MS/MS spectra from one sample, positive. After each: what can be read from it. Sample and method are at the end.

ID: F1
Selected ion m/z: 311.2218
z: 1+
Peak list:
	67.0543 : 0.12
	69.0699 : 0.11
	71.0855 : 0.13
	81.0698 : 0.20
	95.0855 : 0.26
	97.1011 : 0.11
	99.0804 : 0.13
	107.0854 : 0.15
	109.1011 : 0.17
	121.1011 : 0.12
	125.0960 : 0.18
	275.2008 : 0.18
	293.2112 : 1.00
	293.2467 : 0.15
Ion formula C18H31O4+; adduct and structure open. Retention 6.1 min.
Fragment ions: 293.2112: C18H29O3+; 275.2008: C18H27O2+; 109.1011: C8H13+; 107.0854: C8H11+; 99.0804: C6H11O+; 97.1011: C7H13+; 95.0855: C7H11+; 81.0698: C6H9+; 71.0855: C5H11+; 69.0699: C5H9+; 67.0543: C5H7+

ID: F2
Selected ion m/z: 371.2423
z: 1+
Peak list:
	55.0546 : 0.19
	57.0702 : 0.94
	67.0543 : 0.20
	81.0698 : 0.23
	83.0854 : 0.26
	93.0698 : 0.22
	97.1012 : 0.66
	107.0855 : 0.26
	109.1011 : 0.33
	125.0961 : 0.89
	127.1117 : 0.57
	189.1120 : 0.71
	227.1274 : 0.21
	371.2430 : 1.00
Tentative composition C20H35O6+. Retention 6.2 min.
Fragment ions: 371.2430: precursor; 227.1274: C12H19O4+; 189.1120: C9H17O4+; 127.1117: C8H15O+; 109.1011: C8H13+; 107.0855: C8H11+; 97.1012: C7H13+; 93.0698: C7H9+; 83.0854: C6H11+; 81.0698: C6H9+; 67.0543: C5H7+; 57.0702: C4H9+; 55.0546: C4H7+

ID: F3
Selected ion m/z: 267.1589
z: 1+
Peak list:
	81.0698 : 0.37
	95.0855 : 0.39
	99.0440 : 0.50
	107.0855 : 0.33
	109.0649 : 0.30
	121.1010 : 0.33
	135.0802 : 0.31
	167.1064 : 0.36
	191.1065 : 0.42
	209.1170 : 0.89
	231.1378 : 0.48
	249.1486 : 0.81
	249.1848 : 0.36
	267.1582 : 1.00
Ion formula C15H23O4+; adduct and structure open. Retention 5.8 min.
Fragment ions: 267.1582: precursor; 249.1486: C15H21O3+; 231.1378: C15H19O2+; 209.1170: C12H17O3+; 191.1065: C12H15O2+; 167.1064: C10H15O2+; 135.0802: C9H11O+; 109.0649: C7H9O+; 107.0855: C8H11+; 99.0440: C5H7O2+; 95.0855: C7H11+; 81.0698: C6H9+

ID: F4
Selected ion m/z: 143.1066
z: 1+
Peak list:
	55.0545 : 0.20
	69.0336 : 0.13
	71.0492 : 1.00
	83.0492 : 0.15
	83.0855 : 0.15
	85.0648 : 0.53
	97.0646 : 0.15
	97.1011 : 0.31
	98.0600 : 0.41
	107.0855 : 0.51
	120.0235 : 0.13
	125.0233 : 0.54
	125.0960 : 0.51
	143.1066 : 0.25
Ion formula C8H15O2+; adduct and structure open. Retention 5.8 min.
Fragment ions: 143.1066: precursor; 107.0855: C8H11+; 97.1011: C7H13+; 97.0646: C6H9O+; 85.0648: C5H9O+; 83.0855: C6H11+; 83.0492: C5H7O+; 71.0492: C4H7O+; 69.0336: C4H5O+; 55.0545: C4H7+

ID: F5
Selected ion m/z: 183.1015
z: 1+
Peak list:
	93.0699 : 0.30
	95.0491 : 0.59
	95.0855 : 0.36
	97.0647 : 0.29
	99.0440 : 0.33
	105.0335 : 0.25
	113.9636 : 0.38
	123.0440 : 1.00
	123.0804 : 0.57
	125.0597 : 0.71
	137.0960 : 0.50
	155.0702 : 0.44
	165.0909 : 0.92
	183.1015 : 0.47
Ion formula C10H15O3+; adduct and structure open. Retention 5.5 min.
Fragment ions: 183.1015: precursor; 165.0909: C10H13O2+; 155.0702: C8H11O3+; 137.0960: C9H13O+; 125.0597: C7H9O2+; 123.0440: C7H7O2+; 105.0335: C7H5O+; 99.0440: C5H7O2+; 97.0647: C6H9O+; 95.0855: C7H11+; 95.0491: C6H7O+; 93.0699: C7H9+

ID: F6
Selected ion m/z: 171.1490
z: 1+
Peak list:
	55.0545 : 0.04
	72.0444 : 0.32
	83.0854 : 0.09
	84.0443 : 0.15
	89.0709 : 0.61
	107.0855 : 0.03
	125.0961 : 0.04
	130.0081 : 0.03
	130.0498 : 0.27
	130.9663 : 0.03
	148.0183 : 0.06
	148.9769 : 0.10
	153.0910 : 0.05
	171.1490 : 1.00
C9H19N2O+; most likely C9H18N2O as [M+H]+. No structure assigned. Retention 5.8 min.
Structure candidates for C9H18N2O [M+H]+, most likely first: 3-Cyclohexyl-1,1-dimethylurea, CN(C)C(=O)NC1CCCCC1 (0.14); none of these (0.86)
Fragment ions: 171.1490: precursor; 107.0855: C8H11+; 89.0709: C3H9N2O+; 84.0443: C4H6NO+; 83.0854: C6H11+; 72.0444: C3H6NO+; 55.0545: C4H7+

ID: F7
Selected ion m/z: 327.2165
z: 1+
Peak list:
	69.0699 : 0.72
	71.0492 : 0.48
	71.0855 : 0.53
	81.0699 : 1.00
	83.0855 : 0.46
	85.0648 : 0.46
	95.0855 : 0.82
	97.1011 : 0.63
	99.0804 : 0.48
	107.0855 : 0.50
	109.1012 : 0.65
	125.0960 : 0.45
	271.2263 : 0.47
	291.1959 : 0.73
Tentative composition C18H31O5+. Retention 6.1 min.
Fragment ions: 291.1959: C18H27O3+; 271.2263: C16H31O3+; 109.1012: C8H13+; 107.0855: C8H11+; 99.0804: C6H11O+; 97.1011: C7H13+; 95.0855: C7H11+; 85.0648: C5H9O+; 83.0855: C6H11+; 81.0699: C6H9+; 71.0855: C5H11+; 71.0492: C4H7O+; 69.0699: C5H9+

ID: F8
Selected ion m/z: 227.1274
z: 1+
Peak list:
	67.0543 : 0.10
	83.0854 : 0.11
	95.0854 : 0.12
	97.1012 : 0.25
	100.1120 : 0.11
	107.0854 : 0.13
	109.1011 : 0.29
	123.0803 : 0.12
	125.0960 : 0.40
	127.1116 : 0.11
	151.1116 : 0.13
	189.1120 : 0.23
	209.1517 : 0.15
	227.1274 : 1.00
Ion formula C12H19O4+; adduct and structure open. Possibly formed in the source. Retention 5.6 min.
Fragment ions: 227.1274: precursor; 189.1120: C9H17O4+; 151.1116: C10H15O+; 127.1116: C8H15O+; 109.1011: C8H13+; 107.0854: C8H11+; 97.1012: C7H13+; 95.0854: C7H11+; 83.0854: C6H11+; 67.0543: C5H7+

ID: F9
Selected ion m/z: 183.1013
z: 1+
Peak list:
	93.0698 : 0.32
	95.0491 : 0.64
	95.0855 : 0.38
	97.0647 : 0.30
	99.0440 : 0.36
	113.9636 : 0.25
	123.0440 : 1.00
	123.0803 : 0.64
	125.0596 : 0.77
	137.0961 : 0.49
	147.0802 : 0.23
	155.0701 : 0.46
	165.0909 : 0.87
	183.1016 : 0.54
Ion formula C10H15O3+; adduct and structure open. Retention 6.1 min.
Fragment ions: 183.1016: precursor; 165.0909: C10H13O2+; 155.0701: C8H11O3+; 147.0802: C10H11O+; 137.0961: C9H13O+; 125.0596: C7H9O2+; 123.0440: C7H7O2+; 99.0440: C5H7O2+; 97.0647: C6H9O+; 95.0855: C7H11+; 95.0491: C6H7O+; 93.0698: C7H9+

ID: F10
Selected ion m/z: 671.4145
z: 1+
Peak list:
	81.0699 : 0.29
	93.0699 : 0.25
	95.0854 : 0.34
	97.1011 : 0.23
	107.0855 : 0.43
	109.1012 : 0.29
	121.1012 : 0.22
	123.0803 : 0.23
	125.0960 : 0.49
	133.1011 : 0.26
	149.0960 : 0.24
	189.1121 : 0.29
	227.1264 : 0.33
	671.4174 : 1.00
Level 4: C39H58O9 | [M+H]+. Retention 6.1 min.
Fragment ions: 671.4174: precursor; 189.1121: C9H17O4+; 149.0960: C10H13O+; 133.1011: C10H13+; 109.1012: C8H13+; 107.0855: C8H11+; 97.1011: C7H13+; 95.0854: C7H11+; 93.0699: C7H9+; 81.0699: C6H9+

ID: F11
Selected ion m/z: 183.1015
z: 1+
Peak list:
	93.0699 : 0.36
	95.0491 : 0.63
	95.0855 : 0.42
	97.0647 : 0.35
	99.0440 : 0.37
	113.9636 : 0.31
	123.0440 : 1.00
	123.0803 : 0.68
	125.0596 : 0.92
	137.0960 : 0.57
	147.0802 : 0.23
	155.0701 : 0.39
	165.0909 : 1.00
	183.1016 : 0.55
Ion formula C10H15O3+; adduct and structure open. Retention 5.7 min.
Fragment ions: 183.1016: precursor; 165.0909: C10H13O2+; 155.0701: C8H11O3+; 147.0802: C10H11O+; 137.0960: C9H13O+; 125.0596: C7H9O2+; 123.0440: C7H7O2+; 99.0440: C5H7O2+; 97.0647: C6H9O+; 95.0855: C7H11+; 95.0491: C6H7O+; 93.0699: C7H9+

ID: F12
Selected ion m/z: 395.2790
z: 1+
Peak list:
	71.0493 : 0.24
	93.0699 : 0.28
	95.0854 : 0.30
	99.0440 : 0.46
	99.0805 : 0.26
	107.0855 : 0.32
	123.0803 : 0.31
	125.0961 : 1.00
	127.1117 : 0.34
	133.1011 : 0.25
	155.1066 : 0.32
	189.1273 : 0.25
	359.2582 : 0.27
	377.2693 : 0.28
Ion formula C23H39O5+; adduct and structure open. Retention 5.5 min.
Fragment ions: 377.2693: C23H37O4+; 359.2582: C23H35O3+; 189.1273: C13H17O+; 155.1066: C9H15O2+; 133.1011: C10H13+; 127.1117: C8H15O+; 107.0855: C8H11+; 99.0805: C6H11O+; 99.0440: C5H7O2+; 95.0854: C7H11+; 93.0699: C7H9+; 71.0493: C4H7O+

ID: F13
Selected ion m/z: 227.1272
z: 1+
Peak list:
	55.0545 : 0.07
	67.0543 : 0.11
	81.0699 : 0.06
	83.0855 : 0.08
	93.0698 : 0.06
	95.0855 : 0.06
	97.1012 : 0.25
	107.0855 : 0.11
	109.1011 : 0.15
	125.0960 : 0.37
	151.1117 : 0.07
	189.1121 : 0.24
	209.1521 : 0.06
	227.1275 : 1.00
Ion formula C12H19O4+; adduct and structure open. Retention 5.8 min.
Fragment ions: 227.1275: precursor; 189.1121: C9H17O4+; 151.1117: C10H15O+; 109.1011: C8H13+; 107.0855: C8H11+; 97.1012: C7H13+; 95.0855: C7H11+; 93.0698: C7H9+; 83.0855: C6H11+; 81.0699: C6H9+; 67.0543: C5H7+; 55.0545: C4H7+

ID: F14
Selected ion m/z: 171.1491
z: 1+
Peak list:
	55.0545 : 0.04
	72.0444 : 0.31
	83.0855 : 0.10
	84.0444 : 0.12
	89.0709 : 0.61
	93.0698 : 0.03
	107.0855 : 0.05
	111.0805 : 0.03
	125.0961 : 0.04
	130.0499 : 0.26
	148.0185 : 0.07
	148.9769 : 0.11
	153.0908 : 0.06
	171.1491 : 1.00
C9H19N2O+; most likely C9H18N2O as [M+H]+. No structure assigned. Retention 5.7 min.
Structure candidates for C9H18N2O [M+H]+, most likely first: 3-Cyclohexyl-1,1-dimethylurea, CN(C)C(=O)NC1CCCCC1 (0.14); none of these (0.86)
Fragment ions: 171.1491: precursor; 111.0805: C7H11O+; 107.0855: C8H11+; 93.0698: C7H9+; 89.0709: C3H9N2O+; 84.0444: C4H6NO+; 83.0855: C6H11+; 72.0444: C3H6NO+; 55.0545: C4H7+

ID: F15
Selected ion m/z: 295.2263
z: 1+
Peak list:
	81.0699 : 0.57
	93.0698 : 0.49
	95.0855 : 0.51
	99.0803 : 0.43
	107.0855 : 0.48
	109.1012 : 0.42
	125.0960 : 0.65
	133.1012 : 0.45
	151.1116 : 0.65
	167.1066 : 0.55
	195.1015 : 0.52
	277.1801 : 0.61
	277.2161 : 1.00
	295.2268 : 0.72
Ion formula C18H31O3+; adduct and structure open. Retention 5.7 min.
Fragment ions: 295.2268: precursor; 277.2161: C18H29O2+; 195.1015: C11H15O3+; 167.1066: C10H15O2+; 151.1116: C10H15O+; 133.1012: C10H13+; 109.1012: C8H13+; 107.0855: C8H11+; 99.0803: C6H11O+; 95.0855: C7H11+; 93.0698: C7H9+; 81.0699: C6H9+

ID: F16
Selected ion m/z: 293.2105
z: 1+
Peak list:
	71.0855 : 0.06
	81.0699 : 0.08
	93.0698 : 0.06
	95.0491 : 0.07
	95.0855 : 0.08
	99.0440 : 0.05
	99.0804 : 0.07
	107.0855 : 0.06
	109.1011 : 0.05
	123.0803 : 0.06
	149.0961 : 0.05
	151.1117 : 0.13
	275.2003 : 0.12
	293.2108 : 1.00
Ion formula C18H29O3+; adduct and structure open. Retention 6.1 min.
Fragment ions: 293.2108: precursor; 275.2003: C18H27O2+; 151.1117: C10H15O+; 149.0961: C10H13O+; 109.1011: C8H13+; 107.0855: C8H11+; 99.0804: C6H11O+; 99.0440: C5H7O2+; 95.0855: C7H11+; 95.0491: C6H7O+; 93.0698: C7H9+; 81.0699: C6H9+; 71.0855: C5H11+

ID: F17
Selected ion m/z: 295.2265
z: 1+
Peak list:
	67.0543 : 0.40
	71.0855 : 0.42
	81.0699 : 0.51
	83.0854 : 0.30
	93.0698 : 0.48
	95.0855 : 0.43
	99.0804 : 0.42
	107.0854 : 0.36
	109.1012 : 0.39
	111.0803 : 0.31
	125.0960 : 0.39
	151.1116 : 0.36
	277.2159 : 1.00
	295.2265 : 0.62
Ion formula C18H31O3+; adduct and structure open. Retention 5.9 min.
Fragment ions: 295.2265: precursor; 277.2159: C18H29O2+; 151.1116: C10H15O+; 111.0803: C7H11O+; 109.1012: C8H13+; 107.0854: C8H11+; 99.0804: C6H11O+; 95.0855: C7H11+; 93.0698: C7H9+; 83.0854: C6H11+; 81.0699: C6H9+; 71.0855: C5H11+; 67.0543: C5H7+

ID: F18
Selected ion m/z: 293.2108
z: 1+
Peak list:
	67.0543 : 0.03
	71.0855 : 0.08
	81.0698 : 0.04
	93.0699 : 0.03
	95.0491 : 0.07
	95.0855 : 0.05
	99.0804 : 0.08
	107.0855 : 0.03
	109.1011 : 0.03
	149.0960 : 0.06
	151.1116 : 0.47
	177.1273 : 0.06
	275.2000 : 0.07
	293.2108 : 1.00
Ion formula C18H29O3+; adduct and structure open. Retention 6.2 min.
Fragment ions: 293.2108: precursor; 275.2000: C18H27O2+; 177.1273: C12H17O+; 151.1116: C10H15O+; 149.0960: C10H13O+; 109.1011: C8H13+; 107.0855: C8H11+; 99.0804: C6H11O+; 95.0855: C7H11+; 95.0491: C6H7O+; 93.0699: C7H9+; 81.0698: C6H9+; 71.0855: C5H11+; 67.0543: C5H7+

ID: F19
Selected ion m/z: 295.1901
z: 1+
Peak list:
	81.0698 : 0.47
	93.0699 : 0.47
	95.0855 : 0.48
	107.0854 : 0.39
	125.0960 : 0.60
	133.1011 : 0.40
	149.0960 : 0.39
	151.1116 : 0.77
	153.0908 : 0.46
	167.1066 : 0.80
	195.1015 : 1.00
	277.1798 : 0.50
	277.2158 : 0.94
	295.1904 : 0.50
Ion formula C17H27O4+; adduct and structure open. Retention 5.7 min.
Fragment ions: 295.1904: precursor; 277.1798: C17H25O3+; 195.1015: C11H15O3+; 167.1066: C10H15O2+; 153.0908: C9H13O2+; 151.1116: C10H15O+; 149.0960: C10H13O+; 133.1011: C10H13+; 107.0854: C8H11+; 95.0855: C7H11+; 93.0699: C7H9+; 81.0698: C6H9+

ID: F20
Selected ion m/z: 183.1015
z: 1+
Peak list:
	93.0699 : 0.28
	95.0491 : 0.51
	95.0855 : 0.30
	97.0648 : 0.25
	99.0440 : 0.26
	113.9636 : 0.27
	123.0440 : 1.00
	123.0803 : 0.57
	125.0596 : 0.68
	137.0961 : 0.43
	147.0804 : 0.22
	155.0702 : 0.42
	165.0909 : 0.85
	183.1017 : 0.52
Ion formula C10H15O3+; adduct and structure open. Retention 5.9 min.
Fragment ions: 183.1017: precursor; 165.0909: C10H13O2+; 155.0702: C8H11O3+; 147.0804: C10H11O+; 137.0961: C9H13O+; 125.0596: C7H9O2+; 123.0440: C7H7O2+; 99.0440: C5H7O2+; 97.0648: C6H9O+; 95.0855: C7H11+; 95.0491: C6H7O+; 93.0699: C7H9+

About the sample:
Source given for the study: built environment
Instrument: Q Exactive
Extract: 50% ethanol
Method: C18 positive ESI Q Exactive Plus
Project: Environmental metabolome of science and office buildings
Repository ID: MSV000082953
